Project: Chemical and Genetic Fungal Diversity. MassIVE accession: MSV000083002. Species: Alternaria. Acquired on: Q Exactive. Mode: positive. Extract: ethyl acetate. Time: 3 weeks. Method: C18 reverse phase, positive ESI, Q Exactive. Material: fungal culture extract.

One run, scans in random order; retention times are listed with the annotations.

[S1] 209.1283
strong (>30%): 163.1229 [C10H15N2+ (loss of CH2O2)] 191.1181 [C11H15N2O+ (loss of H2O)] 209.1288 [C11H17N2O2+ precursor]
medium (5-30%): 123.0916 [C7H11N2+ (loss of C4H6O2)] 131.0855 [C10H11+ (loss of CH6N2O2)] 149.0959 [C10H13O+ (loss of CH4N2O)] 149.1073 [C9H13N2+ (loss of C2H4O2)] 151.0389 167.0702 192.1214
weak (<5%): 164.1263 191.0708
Annotation: Ion formula C11H17N2O2+; adduct and structure open. Confidence 0.99. Elutes at 3.0 min.

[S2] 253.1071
strong (>30%): 147.0439 [C9H7O2+] 151.0752 [C9H11O2+] 165.0545 [C9H9O3+ (loss of C4H8O2)] 175.0389 [C10H7O3+ (loss of C3H10O2)] 179.1065 [C11H15O2+ (loss of C2H2O3)] 207.0992 235.0956 [C13H15O4+ (loss of H2O)]
medium (5-30%): 105.0698 [C8H9+] 109.0284 [C6H5O2+] 123.0440 [C7H7O2+] 137.0596 [C8H9O2+] 149.0596 [C9H9O2+] 161.0959 [C11H13O+ (loss of C2H4O4)] 163.0389 [C9H7O3+ (loss of C4H10O2)] 177.0545 [C10H9O3+ (loss of C3H8O2)] 189.0909 [C12H13O2+ (loss of CH2O2 + H2O)] 193.0495 [C10H9O4+ (loss of C3H8O)] 207.0658 [C11H11O4+ (loss of C2H6O)]
Annotation: Ion C13H17O5+, likely [M+H]+ of C13H16O5; structure open. Confidence 0.87. Elutes at 3.1 min.

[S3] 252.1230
strong (>30%): 177.0546 [C10H9O3+ (loss of C3H9NO)]
medium (5-30%): 145.0284 178.0580 252.1232 [C13H18NO4+ precursor]
weak (<5%): 211.1440
Annotation: Ion formula C13H18NO4+; adduct and structure open. Likely class: Cinnamic acids and derivatives. Confidence 0.98. Elutes at 2.9 min.

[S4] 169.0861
strong (>30%): 151.0753 [C9H11O2+ (loss of H2O)] 169.0866 [C9H13O3+ precursor]
medium (5-30%): 79.0542 [C6H7+ (loss of C3H6O3)] 81.0699 [C6H9+ (loss of C3H4O3)] 83.0491 [C5H7O+ (loss of C4H6O2)] 85.0284 [C4H5O2+ (loss of C5H8O)] 95.0491 [C6H7O+ (loss of C3H6O2)] 95.0855 [C7H11+ (loss of C2H2O3)] 105.0699 [C8H9+ (loss of CH2O2 + H2O)] 109.0284 [C6H5O2+ (loss of C3H8O)] 109.0648 [C7H9O+ (loss of C2H4O2)] 111.0440 [C6H7O2+ (loss of C3H6O)] 123.0440 [C7H7O2+ (loss of C2H6O)] 123.0804 [C8H11O+ (loss of CH2O2)] 128.9507 141.0546 [C7H9O3+ (loss of C2H4)] 146.9613 151.0391
Annotation: Ion formula C9H13O3+; adduct and structure open. Confidence 0.99. Elutes at 2.5 min.

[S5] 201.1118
strong (>30%): 165.0910 [C10H13O2+ (loss of 2 H2O)] 183.1022 [C10H15O3+ (loss of H2O)] 201.1126 [C10H17O4+ precursor]
medium (5-30%): 79.0542 [C6H7+] 81.0699 [C6H9+] 93.0699 [C7H9+] 95.0854 [C7H11+] 109.1012 [C8H13+ (loss of C2H4O4)] 113.0233 [C5H5O3+ (loss of C5H12O)] 119.0855 [C9H11+ (loss of CH6O4)] 121.1011 [C9H13+ (loss of CH4O4)] 122.0306 123.0444 [C7H7O2+ (loss of C3H10O2)] 123.0803 [C8H11O+ (loss of C2H6O3)] 137.0961 [C9H13O+ (loss of CH2O2 + H2O)] 138.0630 147.0804 [C10H11O+ (loss of 3 H2O)] 155.0966
Annotation: Ion formula C10H17O4+; adduct and structure open. Confidence 1.00. Elutes at 2.8 min.

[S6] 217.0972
strong (>30%): 100.0393 [C4H6NO2+] 175.0867 [C10H11N2O+ (loss of C2H2O)]
medium (5-30%): 72.0444 [C3H6NO+] 118.0651 [C8H8N+ (loss of C4H5NO2)] 130.0651 [C9H8N+ (loss of C3H5NO2)] 157.0760 [C10H9N2+ (loss of C2H4O2)] 158.0600 [C10H8NO+ (loss of C2H5NO)] 171.0916 [C11H11N2+ (loss of CH2O2)] 189.0545 199.0865 [C12H11N2O+ (loss of H2O)] 207.0652
Annotation: Ion formula C12H13N2O2+; adduct and structure open. Confidence 1.00. Elutes at 3.0 min.

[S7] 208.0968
strong (>30%): 84.9597 105.0699 [C8H9+] 148.0756 [C9H10NO+ (loss of C2H4O2)] 150.0913 [C9H12NO+ (loss of C2H2O2)] 190.0863 [C11H12NO2+ (loss of H2O)] 208.0962 [C11H14NO3+ precursor]
medium (5-30%): 73.0648 [C4H9O+] 102.9702 120.0808 [C8H10N+ (loss of C3H4O3)] 131.0855 [C10H11+ (loss of CH3NO3)] 137.0599 [C8H9O2+ (loss of C3H5NO)] 143.9968 149.0960 [C10H13O+ (loss of CHNO2)] 151.0390 [C8H7O3+ (loss of C3H7N)] 162.0910 [C10H12NO+ (loss of CH2O2)] 163.1229 167.0702 [C9H11O3+ (loss of C2H3N)] 191.1197
Annotation: Ion formula C11H14NO3+; adduct and structure open. Confidence 1.00. Elutes at 3.1 min.

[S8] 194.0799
strong (>30%): 81.0698 [C6H9+] 109.0647 [C7H9O+ (loss of C3H3NO2)] 137.0596 [C8H9O2+ (loss of C2H3NO)] 178.0860
medium (5-30%): 79.0541 [C6H7+] 95.0490 [C6H7O+ (loss of C4H5NO2)] 95.0854 [C7H11+ (loss of C3HNO3)] 105.0698 [C8H9+ (loss of C2H3NO3)] 112.0755 [C6H10NO+ (loss of C4H2O2)] 122.0962 [C8H12N+ (loss of C2O3)] 123.0439 [C7H7O2+ (loss of C3H5NO)] 123.0802 [C8H11O+ (loss of C2HNO2)] 133.0646 [C9H9O+ (loss of CH3NO2)] 135.0440 [C8H7O2+ (loss of C2H5NO)] 150.0912 [C9H12NO+ (loss of CO2)] 151.0752 [C9H11O2+ (loss of HNCO)] 177.0545 [C10H9O3+ (loss of NH3)] 179.0701
Annotation: Ion formula C10H12NO3+; adduct and structure open. Confidence 0.96. Elutes at 2.5 min.

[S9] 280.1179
strong (>30%): 137.0597 [C8H9O2+] 183.0651 [C9H11O4+ (loss of C5H7NO)]
medium (5-30%): 81.0699 [C6H9+] 95.0491 [C6H7O+] 126.0549 [C6H8NO2+] 155.0701 [C8H11O3+]
weak (<5%): 95.0855 [C7H11+] 109.0648 [C7H9O+] 138.0631 243.0650
Annotation: Ion formula C14H18NO5+; adduct and structure open. Confidence 0.97. Elutes at 3.2 min.

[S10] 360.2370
strong (>30%): 102.0913 [C5H12NO+] 146.1174 [C7H16NO2+] 360.2375 [C18H34NO6+ precursor]
medium (5-30%): 62.0602 [C2H8NO+] 81.0699 [C6H9+] 106.0862 [C4H12NO2+] 123.1167 [C9H15+] 159.0650 [C7H11O4+] 260.1491 [C12H22NO5+]
weak (<5%): 84.0807 [C5H10N+] 115.0389 [C5H7O3+] 147.1210 172.1330 [C9H18NO2+] 220.1178 [C9H18NO5+]
Annotation: Ion C18H34NO6+, likely [M+H]+ of C18H33NO6; structure open. Confidence 0.98. Elutes at 2.7 min.
Structure candidates for C18H33NO6 [M+H]+, most likely first: COC(=O)CCC(=O)OC1CC(C)(C)N(OCC(C)(C)O)C(C)(C)C1 4%; CC(C)(O)CON1C(C)(C)CC(OC(=O)CCCC(=O)O)CC1(C)C 3%; CC1(C)CC(O)CC(C)(C)N1CCOCCOC(=O)CCCC(=O)O (in silico) 3%; something else 90%

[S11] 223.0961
strong (>30%): 183.1015
medium (5-30%): 117.0698 [C9H9+] 123.0440 [C7H7O2+] 135.0805 [C9H11O+ (loss of C3H4O3)] 149.0233 [C8H5O3+ (loss of C4H10O)] 152.0705 163.0751 [C10H11O2+ (loss of C2H4O2)] 181.0854 [C10H13O3+ (loss of C2H2O)] 223.0943 [C12H15O4+ precursor]
weak (<5%): 121.0654 [C8H9O+] 123.0804 [C8H11O+]
Annotation: Ion formula C12H15O4+; adduct and structure open. Confidence 1.00. Elutes at 3.0 min.

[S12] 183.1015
strong (>30%): 183.1015 [C10H15O3+ precursor]
medium (5-30%): 93.0698 [C7H9+ (loss of C3H6O3)] 95.0855 [C7H11+ (loss of C3H4O3)] 97.0647 [C6H9O+ (loss of C4H6O2)] 119.0855 [C9H11+ (loss of CH2O2 + H2O)] 123.0440 [C7H7O2+ (loss of C3H8O)] 123.0803 [C8H11O+ (loss of C2H4O2)] 125.0596 [C7H9O2+ (loss of C3H6O)] 137.0960 [C9H13O+ (loss of CH2O2)]
weak (<5%): 67.0543 [C5H7+] 79.0542 [C6H7+] 81.0699 [C6H9+] 95.0491 [C6H7O+ (loss of C4H8O2)] 105.0699 [C8H9+ (loss of C2H6O3)] 109.1010 [C8H13+ (loss of C2H2O3)] 111.0440 [C6H7O2+ (loss of C4H8O)] 147.0803 [C10H11O+ (loss of 2 H2O)] 165.0909 [C10H13O2+ (loss of H2O)]
Annotation: Ion formula C10H15O3+; adduct and structure open. Confidence 1.00. Elutes at 2.7 min.

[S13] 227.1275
strong (>30%): 227.1281 [C12H19O4+ precursor]
medium (5-30%): 93.0699 [C7H9+] 107.0855 [C8H11+] 109.1012 [C8H13+] 121.1011 [C9H13+] 125.0960 [C8H13O+] 149.0962 [C10H13O+ (loss of C2H6O3)] 150.0912 151.1120 [C10H15O+ (loss of C2H4O3)] 163.9401 165.0907 [C10H13O2+ (loss of C2H6O2)] 167.0703 [C9H11O3+ (loss of C3H8O)] 167.1066 [C10H15O2+ (loss of C2H4O2)] 181.9509 191.1065 [C12H15O2+ (loss of 2 H2O)] 209.0811 209.1077 209.1182
Annotation: Ion formula C12H19O4+; adduct and structure open. Confidence 0.98. Elutes at 3.2 min.

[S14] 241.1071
strong (>30%): 93.0699 [C7H9+] 121.0648 [C8H9O+] 123.0440 [C7H7O2+] 135.0804 [C9H11O+] 163.0753 [C10H11O2+ (loss of C2H6O3)] 181.0859 [C10H13O3+ (loss of C2H4O2)] 199.1158
medium (5-30%): 95.0491 [C6H7O+] 107.0855 [C8H11+] 117.0699 [C9H9+] 119.0855 [C9H11+] 139.0753 [C8H11O2+] 145.0648 [C10H9O+ (loss of C2H8O4)] 198.1124 199.0964 [C10H15O4+ (loss of C2H2O)] 206.0811 223.0976 241.1056 [C12H17O5+ precursor]
Annotation: Ion C12H17O5+, likely [M+H]+ of C12H16O5; structure open. Confidence 0.96. Elutes at 2.8 min.

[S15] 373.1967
strong (>30%): 218.1386 [C10H20NO4+] 225.1597 [C12H21N2O2+] 253.1546 [C13H21N2O3+] 345.2018 [C16H29N2O6+ (loss of CO)] 373.1965 [C17H29N2O7+ precursor]
medium (5-30%): 72.0808 [C4H10N+] 84.0808 [C5H10N+] 116.1070 [C6H14NO+] 139.0390 [C7H7O3+] 146.0811 [C6H12NO3+] 147.0652 [C6H11O4+] 159.0651 [C7H11O4+] 181.1699 [C11H21N2+] 200.1282 [C10H18NO3+] 228.1229 [C11H18NO4+] 246.1336 [C11H20NO5+] 328.1179 355.1859 [C17H27N2O6+ (loss of H2O)]
Annotation: Ion C17H29N2O7+, likely [M+H]+ of C17H28N2O7; structure open. Confidence 0.83. Elutes at 3.1 min.

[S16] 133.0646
strong (>30%): 105.0699 [C8H9+ (loss of CO)] 133.0648 [C9H9O+ precursor]
medium (5-30%): 79.0542 [C6H7+ (loss of C3H2O)] 103.0542 [C8H7+ (loss of CH2O)]
weak (<5%): 55.0181 [C3H3O+ (loss of C6H6)] 86.0963 91.0542 [C7H7+ (loss of C2H2O)] 106.0652 106.0732
Annotation: Ion formula C9H9O+; adduct and structure open. Confidence 1.00. Elutes at 2.7 min.

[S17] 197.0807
strong (>30%): 137.0596 [C8H9O2+ (loss of C2H4O2)] 197.0806 [C10H13O4+ precursor]
medium (5-30%): 81.0698 [C6H9+] 105.0698 109.0647 [C7H9O+ (loss of C3H4O3)] 133.0647 [C9H9O+ (loss of CH2O2 + H2O)] 151.0751 [C9H11O2+ (loss of CH2O2)] 153.0908
weak (<5%): 95.0854 123.0803 [C8H11O+ (loss of C2H2O3)] 125.0232 138.0629 179.0700 [C10H11O3+ (loss of H2O)]
Annotation: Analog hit: Terrein | CCCC1CC(=O)C(=O)C1=O | [M+H]+ | delta +42.0106 | +C2H2O. That gives C10H12O4 ([M+H]+). Reads as an acetyl group added. The formula is firmer than the structure. Elutes at 2.5 min.

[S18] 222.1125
strong (>30%): 163.0866 181.0858 [C10H13O3+ (loss of C2H3N)]
medium (5-30%): 58.0654 [C3H8N+] 111.0440 [C6H7O2+] 119.0491 [C8H7O+] 123.0440 [C7H7O2+ (loss of C5H9NO)] 135.0803 [C9H11O+ (loss of C3H5NO2)] 145.0757 149.0233 [C8H5O3+ (loss of C4H11N)] 163.0749 [C10H11O2+ (loss of C2H5NO)] 178.1225 [C11H16NO+ (loss of CO2)] 182.0894 204.0649 222.1113 [C12H16NO3+ precursor]
weak (<5%): 93.0699 [C7H9+] 121.0647 [C8H9O+]
Annotation: Ion formula C12H16NO3+; adduct and structure open. Confidence 1.00. Elutes at 2.8 min.

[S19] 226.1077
strong (>30%): 108.0443 [C6H6NO+] 180.1017 [C10H14NO2+ (loss of CH2O2)] 208.0966 [C11H14NO3+ (loss of H2O)]
medium (5-30%): 55.0545 [C4H7+] 80.0494 [C5H6N+] 83.0490 [C5H7O+] 101.0597 [C5H9O2+] 120.0807 [C8H10N+] 122.0599 [C7H8NO+] 148.0755 [C9H10NO+ (loss of C2H6O3)] 150.0912 [C9H12NO+ (loss of C2H4O3)] 162.0912 [C10H12NO+ (loss of CH2O2 + H2O)] 181.1053
Annotation: Ion C11H16NO4+, likely [M+H]+ of C11H15NO4; structure open. Confidence 0.99. Elutes at 2.7 min.
Structure candidates for C11H15NO4 [M+H]+, most likely first: 5-[2-formyl-5-(hydroxymethyl)pyrrol-1-yl]pentanoic acid, O=Cc1ccc(CO)n1CCCCC(=O)O (in silico) 11%; something else 89%

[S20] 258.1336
strong (>30%): 163.0752 [C10H11O2+ (loss of C2H9NO3)]
medium (5-30%): 107.0855 [C8H11+] 117.0698 [C9H9+] 135.0804 [C9H11O+] 164.0787 181.0857 [C10H13O3+ (loss of C2H7NO2)] 223.0964 [C12H15O4+ (loss of H2O + NH3)] 231.0649 241.1073 [C12H17O5+ (loss of NH3)]
weak (<5%): 97.0284 [C5H5O2+] 121.0647 [C8H9O+]
Annotation: Ion C12H20NO5+, likely [M+NH4]+ of C12H16O5; structure open. Confidence 0.99. Elutes at 3.1 min.

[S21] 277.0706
strong (>30%): 175.0389 [C10H7O3+] 231.0651 [C13H11O4+ (loss of CH2O2)] 259.0600 [C14H11O5+ (loss of H2O)] 277.0706 [C14H13O6+ precursor]
medium (5-30%): 130.0863 147.0439 [C9H7O2+] 203.0700 [C12H11O3+ (loss of C2H2O3)] 217.0496 [C12H9O4+ (loss of C2H4O2)] 233.0806 [C13H13O4+ (loss of CO2)] 235.0602 [C12H11O5+ (loss of C2H2O)] 260.0641
weak (<5%): 205.0859 [C12H13O3+ (loss of C2O3)] 219.0289 [C11H7O5+ (loss of C3H6O)]
Annotation: Ion C14H13O6+, likely [M+H]+ of C14H12O6; structure open. Confidence 0.97. Elutes at 3.1 min.
